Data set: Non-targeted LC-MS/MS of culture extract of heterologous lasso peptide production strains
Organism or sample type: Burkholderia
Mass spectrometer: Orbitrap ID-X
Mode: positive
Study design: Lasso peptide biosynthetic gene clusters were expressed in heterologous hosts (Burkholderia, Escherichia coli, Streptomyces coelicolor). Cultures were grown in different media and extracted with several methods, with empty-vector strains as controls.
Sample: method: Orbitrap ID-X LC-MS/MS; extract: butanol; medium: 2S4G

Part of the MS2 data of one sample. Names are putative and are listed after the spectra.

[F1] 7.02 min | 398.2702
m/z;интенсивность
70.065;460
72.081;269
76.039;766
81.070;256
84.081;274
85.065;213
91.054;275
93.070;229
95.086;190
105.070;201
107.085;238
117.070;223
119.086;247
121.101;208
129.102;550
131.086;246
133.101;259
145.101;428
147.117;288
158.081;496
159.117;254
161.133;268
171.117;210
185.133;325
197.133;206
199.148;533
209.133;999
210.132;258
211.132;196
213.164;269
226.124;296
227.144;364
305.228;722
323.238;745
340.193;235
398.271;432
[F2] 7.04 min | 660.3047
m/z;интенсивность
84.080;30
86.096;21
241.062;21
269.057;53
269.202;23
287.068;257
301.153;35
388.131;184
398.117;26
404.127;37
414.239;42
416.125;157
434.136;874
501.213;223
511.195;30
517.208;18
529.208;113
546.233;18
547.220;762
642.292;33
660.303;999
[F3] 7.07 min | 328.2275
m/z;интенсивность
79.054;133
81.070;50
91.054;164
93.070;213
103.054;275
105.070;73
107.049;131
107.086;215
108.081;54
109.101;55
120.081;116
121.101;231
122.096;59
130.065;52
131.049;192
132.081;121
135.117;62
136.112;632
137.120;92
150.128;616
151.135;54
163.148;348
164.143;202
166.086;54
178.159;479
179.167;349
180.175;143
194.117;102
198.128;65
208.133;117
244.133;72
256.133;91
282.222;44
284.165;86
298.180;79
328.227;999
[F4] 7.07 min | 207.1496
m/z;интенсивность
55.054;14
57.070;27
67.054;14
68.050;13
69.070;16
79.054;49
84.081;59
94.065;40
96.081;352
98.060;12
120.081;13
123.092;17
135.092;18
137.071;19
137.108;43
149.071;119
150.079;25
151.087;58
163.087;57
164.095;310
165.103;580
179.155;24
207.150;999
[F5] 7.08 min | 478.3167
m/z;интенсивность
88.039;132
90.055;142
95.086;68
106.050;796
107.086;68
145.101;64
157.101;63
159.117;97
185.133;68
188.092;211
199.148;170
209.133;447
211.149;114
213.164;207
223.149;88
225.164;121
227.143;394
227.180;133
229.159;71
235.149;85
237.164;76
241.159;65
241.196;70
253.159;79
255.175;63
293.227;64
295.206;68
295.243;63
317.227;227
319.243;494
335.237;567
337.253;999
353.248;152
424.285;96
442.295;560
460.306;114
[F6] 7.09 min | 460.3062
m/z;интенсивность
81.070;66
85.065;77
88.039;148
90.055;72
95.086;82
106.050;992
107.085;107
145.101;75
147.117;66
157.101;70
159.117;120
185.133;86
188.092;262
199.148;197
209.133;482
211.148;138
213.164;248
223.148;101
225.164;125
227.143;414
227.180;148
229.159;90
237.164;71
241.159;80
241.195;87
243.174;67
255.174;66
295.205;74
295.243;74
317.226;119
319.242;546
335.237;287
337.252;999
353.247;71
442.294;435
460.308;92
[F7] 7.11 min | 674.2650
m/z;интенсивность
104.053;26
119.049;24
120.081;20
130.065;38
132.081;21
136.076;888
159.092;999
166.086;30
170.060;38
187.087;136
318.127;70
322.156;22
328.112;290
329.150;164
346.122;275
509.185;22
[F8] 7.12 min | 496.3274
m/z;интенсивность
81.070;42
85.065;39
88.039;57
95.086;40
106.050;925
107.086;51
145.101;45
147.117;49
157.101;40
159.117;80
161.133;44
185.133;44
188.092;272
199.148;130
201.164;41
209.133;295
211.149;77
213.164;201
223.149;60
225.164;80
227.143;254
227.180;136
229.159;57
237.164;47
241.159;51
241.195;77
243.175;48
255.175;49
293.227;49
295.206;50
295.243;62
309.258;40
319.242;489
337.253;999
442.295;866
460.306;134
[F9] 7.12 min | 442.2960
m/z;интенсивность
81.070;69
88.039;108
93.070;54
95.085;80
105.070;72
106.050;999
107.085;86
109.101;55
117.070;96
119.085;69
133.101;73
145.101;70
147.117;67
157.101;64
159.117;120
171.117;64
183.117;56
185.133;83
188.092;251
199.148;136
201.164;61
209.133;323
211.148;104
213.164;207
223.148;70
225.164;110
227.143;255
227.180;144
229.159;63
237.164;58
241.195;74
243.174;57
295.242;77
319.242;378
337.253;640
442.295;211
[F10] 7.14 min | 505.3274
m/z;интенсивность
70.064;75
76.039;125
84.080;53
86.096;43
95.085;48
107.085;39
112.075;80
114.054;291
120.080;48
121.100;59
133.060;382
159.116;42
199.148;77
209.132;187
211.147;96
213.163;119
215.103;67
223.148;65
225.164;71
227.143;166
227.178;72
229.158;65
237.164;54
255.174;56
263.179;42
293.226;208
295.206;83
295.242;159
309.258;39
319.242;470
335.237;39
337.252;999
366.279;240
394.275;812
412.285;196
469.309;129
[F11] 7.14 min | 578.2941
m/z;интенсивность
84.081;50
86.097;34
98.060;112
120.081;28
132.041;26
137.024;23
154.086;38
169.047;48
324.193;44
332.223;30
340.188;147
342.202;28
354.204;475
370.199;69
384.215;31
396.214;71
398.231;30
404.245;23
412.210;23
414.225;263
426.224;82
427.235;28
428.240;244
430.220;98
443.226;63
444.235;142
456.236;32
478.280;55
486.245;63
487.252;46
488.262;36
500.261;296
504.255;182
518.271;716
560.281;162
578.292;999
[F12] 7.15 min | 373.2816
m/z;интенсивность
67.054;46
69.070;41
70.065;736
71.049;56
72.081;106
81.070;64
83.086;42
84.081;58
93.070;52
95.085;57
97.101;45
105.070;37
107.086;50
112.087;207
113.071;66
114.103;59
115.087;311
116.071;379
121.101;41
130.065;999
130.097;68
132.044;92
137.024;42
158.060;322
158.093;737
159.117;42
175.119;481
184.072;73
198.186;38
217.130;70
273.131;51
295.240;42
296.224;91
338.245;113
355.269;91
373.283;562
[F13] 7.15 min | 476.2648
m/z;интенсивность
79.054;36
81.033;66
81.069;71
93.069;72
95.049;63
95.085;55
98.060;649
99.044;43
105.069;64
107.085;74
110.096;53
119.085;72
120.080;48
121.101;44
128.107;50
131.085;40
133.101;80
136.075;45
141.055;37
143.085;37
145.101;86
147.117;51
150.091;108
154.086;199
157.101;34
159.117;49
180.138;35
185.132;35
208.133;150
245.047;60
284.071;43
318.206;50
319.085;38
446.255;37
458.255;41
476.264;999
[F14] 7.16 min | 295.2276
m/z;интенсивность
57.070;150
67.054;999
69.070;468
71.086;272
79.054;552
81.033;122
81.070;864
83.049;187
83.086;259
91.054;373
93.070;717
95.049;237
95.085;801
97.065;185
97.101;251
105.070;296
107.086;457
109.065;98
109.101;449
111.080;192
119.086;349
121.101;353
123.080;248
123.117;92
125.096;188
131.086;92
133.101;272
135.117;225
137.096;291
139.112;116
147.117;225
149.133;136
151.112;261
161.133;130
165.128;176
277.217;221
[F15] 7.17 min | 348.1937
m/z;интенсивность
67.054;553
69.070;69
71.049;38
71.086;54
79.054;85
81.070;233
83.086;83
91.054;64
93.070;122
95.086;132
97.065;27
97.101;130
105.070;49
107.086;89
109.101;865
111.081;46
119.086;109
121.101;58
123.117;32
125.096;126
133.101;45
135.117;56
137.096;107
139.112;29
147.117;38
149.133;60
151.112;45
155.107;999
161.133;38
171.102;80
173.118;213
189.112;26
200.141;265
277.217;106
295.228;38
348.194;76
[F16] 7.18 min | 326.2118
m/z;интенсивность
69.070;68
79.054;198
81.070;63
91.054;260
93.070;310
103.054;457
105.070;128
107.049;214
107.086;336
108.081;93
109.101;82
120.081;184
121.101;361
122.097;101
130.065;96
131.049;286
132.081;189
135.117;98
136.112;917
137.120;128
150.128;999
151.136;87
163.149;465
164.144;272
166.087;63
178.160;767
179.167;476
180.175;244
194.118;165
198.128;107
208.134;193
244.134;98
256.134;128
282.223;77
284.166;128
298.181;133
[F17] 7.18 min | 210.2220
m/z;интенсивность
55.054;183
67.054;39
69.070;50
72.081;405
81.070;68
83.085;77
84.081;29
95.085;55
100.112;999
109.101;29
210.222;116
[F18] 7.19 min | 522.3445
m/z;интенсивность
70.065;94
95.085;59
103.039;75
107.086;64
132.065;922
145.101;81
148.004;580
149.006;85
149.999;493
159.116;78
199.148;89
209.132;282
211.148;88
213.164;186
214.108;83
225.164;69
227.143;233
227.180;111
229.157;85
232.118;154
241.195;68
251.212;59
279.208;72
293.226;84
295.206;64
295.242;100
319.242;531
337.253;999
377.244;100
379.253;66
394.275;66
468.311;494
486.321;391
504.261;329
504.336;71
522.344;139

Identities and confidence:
F1 (398.2702): Level 4: C25H36NO3+.
Peak assignments: 70.065 = C4H8N+ | 72.081 = C4H10N+ | 76.039 = C2H6NO2+ | 81.070 = C6H9+ | 84.081 = C5H10N+ | 85.065 = C5H9O+ | 91.054 = C7H7+ | 93.070 = C7H9+ | 95.086 = C7H11+ | 105.070 = C8H9+ | 107.085 = C8H11+ | 117.070 = C9H9+ | 119.086 = C9H11+ | 121.101 = C9H13+ | 131.086 = C10H11+ | 133.101 = C10H13+ | 145.101 = C11H13+ | 147.117 = C11H15+ | 158.081 = C7H12NO3+ | 159.117 = C12H15+ | 161.133 = C12H17+ | 171.117 = C13H15+ | 185.133 = C14H17+ | 197.133 = C15H17+ | 199.148 = C15H19+ | 209.133 = C16H17+ | 211.132 = C12H19O3+ | 213.164 = C16H21+ | 226.124 = C15H16NO+ | 227.144 = C16H19O+ | 305.228 = C23H29+ loss of C2H7NO3 | 323.238 = C23H31O+ loss of C2H5NO2 | 398.271 = precursor
F2 (660.3047): Likely formula C30H47N5O8S ([M+Na]+, ion C30H47N5NaO8S+). Class: Polypeptides.
Peak assignments: 301.153 = C15H22N2NaO3+ | 434.136 = C18H25N3NaO6S+ | 501.213 = C23H34N4NaO5S+ | 529.208 = C24H34N4NaO6S+ | 547.220 = C24H36N4NaO7S+ | 660.303 = precursor
F3 (328.2275): Likely formula C21H29NO2 ([M+H]+, ion C21H30NO2+). Class: Carboxylic acids and derivatives.
Peak assignments: 79.054 = C6H7+ | 81.070 = C6H9+ | 91.054 = C7H7+ | 93.070 = C7H9+ | 103.054 = C8H7+ | 105.070 = C8H9+ | 107.049 = C7H7O+ | 107.086 = C8H11+ | 108.081 = C7H10N+ | 109.101 = C8H13+ | 120.081 = C8H10N+ | 121.101 = C9H13+ | 122.096 = C8H12N+ | 130.065 = C9H8N+ | 131.049 = C9H7O+ | 132.081 = C9H10N+ | 135.117 = C10H15+ | 136.112 = C9H14N+ | 150.128 = C10H16N+ | 163.148 = C12H19+ | 164.143 = C11H18N+ | 166.086 = C9H12NO2+ | 178.159 = C12H20N+ | 180.175 = C12H22N+ | 194.117 = C11H16NO2+ | 198.128 = C14H16N+ | 208.133 = C12H18NO2+ | 244.133 = C15H18NO2+ loss of C6H12 | 256.133 = C16H18NO2+ loss of C5H12 | 282.222 = C20H28N+ loss of CH2O2 | 284.165 = C18H22NO2+ loss of C3H8 | 298.180 = C19H24NO2+ loss of C2H6 | 328.227 = precursor
F4 (207.1496): Likely formula C12H18N2O ([M+H]+, ion C12H19N2O+).
Possible structures for C12H18N2O [M+H]+ (probability): Monarubin A, C=C(CC)c1cnc(CC(C)C)c(=O)[nH]1, p=28% | something else, p=72%
Peak assignments: 57.070 = C4H9+ | 79.054 = C6H7+ | 84.081 = C5H10N+ | 94.065 = C6H8N+ | 96.081 = C6H10N+ | 137.108 = C8H13N2+ loss of C4H6O | 149.071 = C8H9N2O+ loss of C4H10 | 151.087 = C8H11N2O+ loss of C4H8 | 163.087 = C9H11N2O+ loss of C3H8 | 164.095 = C9H12N2O+• | 165.103 = C9H13N2O+ loss of C3H6 | 179.155 = C11H19N2+ loss of CO | 207.150 = precursor
F5 (478.3167): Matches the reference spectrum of Ser-CA. Formula C27H45NO7, ion [M+H-H2O]+, structure OC(=O)C(CO)NC(=O)CCC(C)C1CCC2C3C(O)CC4CC(O)CCC4(C)C3CC(O)C12C. Belongs to Lipids and lipid-like molecules / Steroids and steroid derivatives.
Peak assignments: 88.039 = C3H6NO2+ | 95.086 = C7H11+ | 106.050 = C3H8NO3+ | 107.086 = C8H11+ | 145.101 = C11H13+ | 157.101 = C12H13+ | 159.117 = C12H15+ | 185.133 = C14H17+ | 188.092 = C8H14NO4+ (piece *C(C)CCC(=O)NC(CO)C(=O)O) | 199.148 = C15H19+ | 209.133 = C16H17+ | 211.149 = C16H19+ | 213.164 = C16H21+ | 223.149 = C17H19+ | 225.164 = C17H21+ | 227.143 = C16H19O+ | 227.180 = C17H23+ | 229.159 = C16H21O+ | 237.164 = C18H21+ | 241.196 = C18H25+ | 255.175 = C18H23O+ | 295.243 = C22H31+ | 319.243 = C24H31+ | 337.253 = C24H33O+ | 424.285 = C27H38NO3+ loss of 3 H2O | 442.295 = C27H40NO4+ loss of 2 H2O | 460.306 = C27H42NO5+ loss of H2O
F6 (460.3062): Putatively Ser-CA (C27H45NO7, [M+H-2H2O]+): OC(=O)C(CO)NC(=O)CCC(C)C1CCC2C3C(O)CC4CC(O)CCC4(C)C3CC(O)C12C. Compound class: Lipids and lipid-like molecules > Steroids and steroid derivatives.
Peak assignments: 81.070 = C6H9+ | 85.065 = C5H9O+ | 88.039 = C3H6NO2+ | 95.086 = C7H11+ | 106.050 = C3H8NO3+ | 107.085 = C8H11+ | 145.101 = C11H13+ | 147.117 = C11H15+ | 157.101 = C12H13+ | 159.117 = C12H15+ | 185.133 = C14H17+ | 188.092 = C8H14NO4+ (piece *C(C)CCC(=O)NC(CO)C(=O)O) | 199.148 = C15H19+ | 209.133 = C16H17+ | 211.148 = C16H19+ | 213.164 = C16H21+ | 223.148 = C17H19+ | 225.164 = C17H21+ | 227.143 = C16H19O+ | 227.180 = C17H23+ | 229.159 = C16H21O+ | 237.164 = C18H21+ | 241.159 = C17H21O+ | 241.195 = C18H25+ | 243.174 = C17H23O+ | 255.174 = C18H23O+ | 295.205 = C21H27O+ | 295.243 = C22H31+ | 319.242 = C24H31+ | 337.252 = C24H33O+ | 442.294 = C27H40NO4+ loss of H2O | 460.308 = precursor
F7 (674.2650): The ion is C35H40N5O7S+. Class: Polypeptides.
Peak assignments: 136.076 = C8H10NO+ | 159.092 = C10H11N2+ | 187.087 = C11H11N2O+
F8 (496.3274): [M+H]+ of Ser-CA (C27H45NO7); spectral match. C(CC(=O)NC(CO)C(=O)O)C(C)C1CCC2C3C(O)CC4CC(O)CCC4(C)C3CC(O)C12C.
Peak assignments: 81.070 = C6H9+ | 85.065 = C5H9O+ | 88.039 = C3H6NO2+ | 95.086 = C7H11+ | 106.050 = C3H8NO3+ | 107.086 = C8H11+ | 145.101 = C11H13+ | 147.117 = C11H15+ | 157.101 = C12H13+ | 159.117 = C12H15+ | 161.133 = C12H17+ | 185.133 = C14H17+ | 188.092 = C8H14NO4+ (piece *C(C)CCC(=O)NC(CO)C(=O)O) | 199.148 = C15H19+ | 201.164 = C15H21+ | 209.133 = C16H17+ | 211.149 = C16H19+ | 213.164 = C16H21+ | 223.149 = C17H19+ | 225.164 = C17H21+ | 227.143 = C16H19O+ | 227.180 = C17H23+ | 229.159 = C16H21O+ | 237.164 = C18H21+ | 241.159 = C17H21O+ | 241.195 = C18H25+ | 243.175 = C17H23O+ | 255.175 = C18H23O+ | 319.242 = C24H31+ | 337.253 = C24H33O+ | 442.295 = C27H40NO4+ loss of 3 H2O | 460.306 = C27H42NO5+ loss of 2 H2O
F9 (442.2960): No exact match. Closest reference: Ser-DCA, CC(CCC(=O)NC(CO)C(=O)O)C1CCC2C3CCC4CC(O)CCC4(C)C3CC(O)C12C ([M+H-2H2O]+ 444.3108), shifted by -2.0157 (-H2). That gives C27H40NO4+. The link is tentative. May be an in-source fragment of F5.
Peak assignments: 81.070 = C6H9+ | 88.039 = C3H6NO2+ | 93.070 = C7H9+ | 95.085 = C7H11+ | 105.070 = C8H9+ | 106.050 = C3H8NO3+ | 107.085 = C8H11+ | 109.101 = C8H13+ | 117.070 = C9H9+ | 119.085 = C9H11+ | 133.101 = C10H13+ | 145.101 = C11H13+ | 147.117 = C11H15+ | 157.101 = C12H13+ | 159.117 = C12H15+ | 171.117 = C13H15+ | 185.133 = C14H17+ | 188.092 = C8H14NO4+ | 199.148 = C15H19+ | 201.164 = C15H21+ | 209.133 = C16H17+ | 211.148 = C16H19+ | 213.164 = C16H21+ | 223.148 = C17H19+ | 225.164 = C17H21+ | 227.143 = C16H19O+ | 227.180 = C17H23+ | 229.159 = C16H21O+ | 237.164 = C18H21+ | 241.195 = C18H25+ | 243.174 = C17H23O+ | 295.242 = C22H31+ | 319.242 = C24H31+ | 337.253 = C24H33O+ | 442.295 = precursor
F10 (505.3274): The ion is C28H45N2O6+. Class: Steroids and steroid derivatives.
Peak assignments: 70.064 = C4H8N+ | 76.039 = C2H6NO2+ | 84.080 = C5H10N+ | 86.096 = C5H12N+ | 95.085 = C7H11+ | 112.075 = C6H10NO+ | 114.054 = C5H8NO2+ | 121.100 = C9H13+ | 133.060 = C4H9N2O3+ | 159.116 = C12H15+ | 199.148 = C15H19+ | 209.132 = C16H17+ | 211.147 = C16H19+ | 213.163 = C16H21+ | 215.103 = C9H15N2O4+ | 223.148 = C17H19+ | 225.164 = C17H21+ | 227.143 = C16H19O+ | 237.164 = C18H21+ | 255.174 = C18H23O+ | 263.179 = C20H23+ | 293.226 = C22H29+ | 295.206 = C21H27O+ | 295.242 = C22H31+ | 337.252 = C24H33O+ | 366.279 = C25H36NO+ | 394.275 = C26H36NO2+ | 412.285 = C26H38NO3+ loss of C2H7NO3
F11 (578.2941): Likely formula C28H45NO10 ([M+Na]+, ion C28H45NNaO10+).
Possible structures for C28H45NO10 [M+Na]+ (probability): CCC(=O)OC(C)C=CC(=O)NC1CC(C)C(CC=C(C)C=CC2OC(C)(O)C(O)C(O)(CO)C2O)OC1C, p=16% | something else, p=84%
Peak assignments: 84.081 = C5H10N+ | 86.097 = C5H12N+ | 98.060 = C5H8NO+ | 154.086 = C8H12NO2+ | 169.047 = C6H10NaO4+ | 324.193 = C19H27NNaO2+ | 332.223 = C20H30NO3+ | 340.188 = C19H27NNaO3+ | 354.204 = C20H29NNaO3+ | 370.199 = C20H29NNaO4+ | 384.215 = C21H31NNaO4+ | 396.214 = C22H31NNaO4+ | 398.231 = C22H33NNaO4+ | 414.225 = C22H33NNaO5+ | 426.224 = C23H33NNaO5+ | 428.240 = C23H35NNaO5+ | 430.220 = C22H33NNaO6+ | 444.235 = C23H35NNaO6+ | 478.280 = C26H40NO7+ | 487.252 = C22H40NaO10+ loss of C6H5N | 488.262 = C25H39NNaO7+ loss of C3H6O3 | 500.261 = C26H39NNaO7+ loss of C2H6O3 | 504.255 = C25H39NNaO8+ loss of C3H6O2 | 518.271 = C26H41NNaO8+ loss of C2H4O2 | 560.281 = C28H43NNaO9+ loss of H2O | 578.292 = precursor
F12 (373.2816): Likely formula C18H36N4O4 ([M+H]+, ion C18H37N4O4+). Class: Carboxylic acids and derivatives.
Possible structures for C18H36N4O4 [M+H]+ (probability): CCCCCCCCCC(O)CC(=O)NC(CCCNC(=N)N)C(=O)O (in silico), p=19% | something else, p=81%
Peak assignments: 67.054 = C5H7+ | 69.070 = C5H9+ | 70.065 = C4H8N+ | 71.049 = C4H7O+ | 72.081 = C4H10N+ | 81.070 = C6H9+ | 83.086 = C6H11+ | 84.081 = C5H10N+ | 93.070 = C7H9+ | 95.085 = C7H11+ | 97.101 = C7H13+ | 107.086 = C8H11+ | 112.087 = C5H10N3+ | 113.071 = C5H9N2O+ | 114.103 = C5H12N3+ | 115.087 = C5H11N2O+ | 116.071 = C5H10NO2+ | 121.101 = C9H13+ | 130.065 = C9H8N+ | 130.097 = C5H12N3O+ | 132.044 = C8H6NO+ | 137.024 = C7H5O3+ | 158.060 = C10H8NO+ | 158.093 = C6H12N3O2+ | 159.117 = C12H15+ | 175.119 = C6H15N4O2+ | 184.072 = C7H10N3O3+ | 217.130 = C8H17N4O3+ | 338.245 = C18H32N3O3+ loss of H2O + NH3 | 373.283 = precursor
F13 (476.2648): The ion is C26H38NO7+.
Peak assignments: 79.054 = C6H7+ | 81.033 = C5H5O+ | 81.069 = C6H9+ | 93.069 = C7H9+ | 95.049 = C6H7O+ | 95.085 = C7H11+ | 98.060 = C5H8NO+ | 99.044 = C5H7O2+ | 105.069 = C8H9+ | 107.085 = C8H11+ | 110.096 = C7H12N+ | 119.085 = C9H11+ | 120.080 = C8H10N+ | 121.101 = C9H13+ | 128.107 = C7H14NO+ | 131.085 = C10H11+ | 133.101 = C10H13+ | 136.075 = C8H10NO+ | 141.055 = C7H9O3+ | 143.085 = C11H11+ | 145.101 = C11H13+ | 147.117 = C11H15+ | 150.091 = C9H12NO+ | 154.086 = C8H12NO2+ | 157.101 = C12H13+ | 159.117 = C12H15+ | 180.138 = C11H18NO+ | 185.132 = C14H17+ | 208.133 = C12H18NO2+ | 318.206 = C19H28NO3+ | 446.255 = C25H36NO6+ loss of CH2O | 458.255 = C26H36NO6+ loss of H2O | 476.264 = precursor
F14 (295.2276): The ion is C18H31O3+.
Peak assignments: 57.070 = C4H9+ | 67.054 = C5H7+ | 69.070 = C5H9+ | 71.086 = C5H11+ | 79.054 = C6H7+ | 81.033 = C5H5O+ | 81.070 = C6H9+ | 83.049 = C5H7O+ | 83.086 = C6H11+ | 91.054 = C7H7+ | 93.070 = C7H9+ | 95.049 = C6H7O+ | 95.085 = C7H11+ | 97.065 = C6H9O+ | 97.101 = C7H13+ | 105.070 = C8H9+ | 107.086 = C8H11+ | 109.065 = C7H9O+ | 109.101 = C8H13+ | 111.080 = C7H11O+ | 119.086 = C9H11+ | 121.101 = C9H13+ | 123.080 = C8H11O+ | 123.117 = C9H15+ | 125.096 = C8H13O+ | 131.086 = C10H11+ | 133.101 = C10H13+ | 135.117 = C10H15+ | 137.096 = C9H13O+ | 139.112 = C9H15O+ | 147.117 = C11H15+ | 149.133 = C11H17+ | 151.112 = C10H15O+ | 161.133 = C12H17+ | 165.128 = C11H17O+ | 277.217 = C18H29O2+ loss of H2O
F15 (348.1937): The ion is C21H27NNaO2+. Another ion of the same compound would help confirm this.
Peak assignments: 67.054 = C5H7+ | 69.070 = C5H9+ | 71.086 = C5H11+ | 79.054 = C6H7+ | 81.070 = C6H9+ | 83.086 = C6H11+ | 91.054 = C7H7+ | 93.070 = C7H9+ | 95.086 = C7H11+ | 97.101 = C7H13+ | 105.070 = C8H9+ | 107.086 = C8H11+ | 109.101 = C8H13+ | 111.081 = C7H11O+ | 119.086 = C9H11+ | 121.101 = C9H13+ | 125.096 = C8H13O+ | 133.101 = C10H13+ | 135.117 = C10H15+ | 137.096 = C9H13O+ | 149.133 = C11H17+ | 151.112 = C10H15O+ | 155.107 = C9H15O2+ | 200.141 = C12H19NNa+ | 348.194 = precursor
F16 (326.2118): The ion is C21H28NO2+.
Peak assignments: 69.070 = C5H9+ | 79.054 = C6H7+ | 81.070 = C6H9+ | 91.054 = C7H7+ | 93.070 = C7H9+ | 103.054 = C8H7+ | 105.070 = C8H9+ | 107.049 = C7H7O+ | 107.086 = C8H11+ | 108.081 = C7H10N+ | 109.101 = C8H13+ | 120.081 = C8H10N+ | 121.101 = C9H13+ | 122.097 = C8H12N+ | 130.065 = C9H8N+ | 131.049 = C9H7O+ | 132.081 = C9H10N+ | 135.117 = C10H15+ | 136.112 = C9H14N+ | 150.128 = C10H16N+ | 163.149 = C12H19+ | 164.144 = C11H18N+ | 166.087 = C9H12NO2+ | 178.160 = C12H20N+ | 180.175 = C12H22N+ | 194.118 = C11H16NO2+ | 198.128 = C14H16N+ | 208.134 = C12H18NO2+ | 244.134 = C15H18NO2+ loss of C6H10 | 256.134 = C16H18NO2+ loss of C5H10 | 282.223 = C20H28N+ loss of CO2 | 284.166 = C18H22NO2+ loss of C3H6 | 298.181 = C19H24NO2+ loss of C2H4
F17 (210.2220): The ion is C14H28N+.
Peak assignments: 55.054 = C4H7+ | 69.070 = C5H9+ | 72.081 = C4H10N+ | 81.070 = C6H9+ | 83.085 = C6H11+ | 95.085 = C7H11+ | 100.112 = C6H14N+ | 210.222 = precursor
F18 (522.3445): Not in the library, but it fragments like Ser-CA (CC(CCC(=O)NC(CO)C(=O)O)C1CCC2C3C(O)CC4CC(O)CCC4(C)C3CC(O)C12C) offset by +26.0157 = +C2H2. So [M+H]+ of C29H47NO7. The scaffold is a hypothesis.
Peak assignments: 95.085 = C7H11+ | 107.086 = C8H11+ | 132.065 = C5H10NO3+ | 145.101 = C11H13+ | 159.116 = C12H15+ | 199.148 = C15H19+ | 209.132 = C16H17+ | 211.148 = C16H19+ | 213.164 = C16H21+ | 214.108 = C10H16NO4+ | 225.164 = C17H21+ | 227.143 = C16H19O+ | 227.180 = C17H23+ | 241.195 = C18H25+ | 295.242 = C22H31+ | 468.311 = C29H42NO4+ loss of 3 H2O | 486.321 = C29H44NO5+ loss of 2 H2O | 522.344 = precursor
